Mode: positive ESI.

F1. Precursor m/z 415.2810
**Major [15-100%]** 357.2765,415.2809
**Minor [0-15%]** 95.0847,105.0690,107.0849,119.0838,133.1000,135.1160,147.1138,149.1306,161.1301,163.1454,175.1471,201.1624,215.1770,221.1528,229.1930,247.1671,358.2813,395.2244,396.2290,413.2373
[M+Na]+ of C24H40O4: ChenoDeoxyCholic acid, CC(CCC(=O)O)C1CCC2C3C(O)CC4CC(O)CCC4(C)C3CCC12C, or an isomer much like it. Likely class: Steroids and steroid derivatives. Eluted at 5.9 min.
Peaks:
  m/z 415.2809 C24H40NaO4+ precursor
  m/z 357.2765 C24H37O2+
  m/z 247.1671 C16H23O2+
  m/z 229.1930 C17H25+
  m/z 221.1528 C14H21O2+
  m/z 215.1770 C16H23+
  m/z 201.1624 C15H21+
  m/z 175.1471 C13H19+
  m/z 163.1454 C12H19+
  m/z 161.1301 C12H17+
  m/z 149.1306 C11H17+
  m/z 135.1160 C10H15+
  m/z 133.1000 C10H13+
  m/z 119.0838 C9H11+
  m/z 107.0849 C8H11+
  m/z 105.0690 C8H9+
  m/z 95.0847 C7H11+
Ranked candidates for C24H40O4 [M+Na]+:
  Deoxycholic acid, CC(CCC(=O)O)C1CCC2C3CCC4CC(O)CCC4(C)C3CC(O)C12C: 30%
  ChenoDeoxyCholic acid, CC(CCC(=O)O)C1CCC2C3C(O)CC4CC(O)CCC4(C)C3CCC12C: 6%
  CC(CCC(=O)O)C1CCC2C3CCC4CC(O)CCC4(C)C3C(O)CC12C: 5%
  Hyodeoxycholic acid, CC(CCC(=O)O)C1CCC2C3CC(O)C4CC(O)CCC4(C)C3CCC12C: 3%
  something else: 56%

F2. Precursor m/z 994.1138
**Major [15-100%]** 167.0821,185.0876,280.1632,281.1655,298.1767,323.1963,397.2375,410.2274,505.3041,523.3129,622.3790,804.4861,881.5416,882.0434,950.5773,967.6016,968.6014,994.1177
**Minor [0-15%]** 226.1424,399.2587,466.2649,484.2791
No annotation. Eluted at 5.8 min.

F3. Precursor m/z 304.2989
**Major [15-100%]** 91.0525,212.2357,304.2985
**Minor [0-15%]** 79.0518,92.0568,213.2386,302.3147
[M]+ of C21H38N: Benzododecinium, CCCCCCCCCCCC[N+](C)(C)Cc1ccccc1, or an isomer much like it. Likely class: Benzene and substituted derivatives. Eluted at 6.2 min.
Peaks:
  m/z 304.2985 C21H38N+ precursor
  m/z 212.2357 C14H30N+
  m/z 91.0525 C7H7+
Ranked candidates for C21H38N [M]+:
  Benzododecinium, CCCCCCCCCCCC[N+](C)(C)Cc1ccccc1: 96%
  something else: 4%

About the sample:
Organism: Homo sapiens
Instrument: maXis
Preparation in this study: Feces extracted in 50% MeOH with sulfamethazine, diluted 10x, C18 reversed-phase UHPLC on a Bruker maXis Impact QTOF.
Treatment: no buffer
Method: C18 RP-UHPLC, Bruker maXis Impact
Clinical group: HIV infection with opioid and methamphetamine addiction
Extract: 50% methanol
Material: feces
Title: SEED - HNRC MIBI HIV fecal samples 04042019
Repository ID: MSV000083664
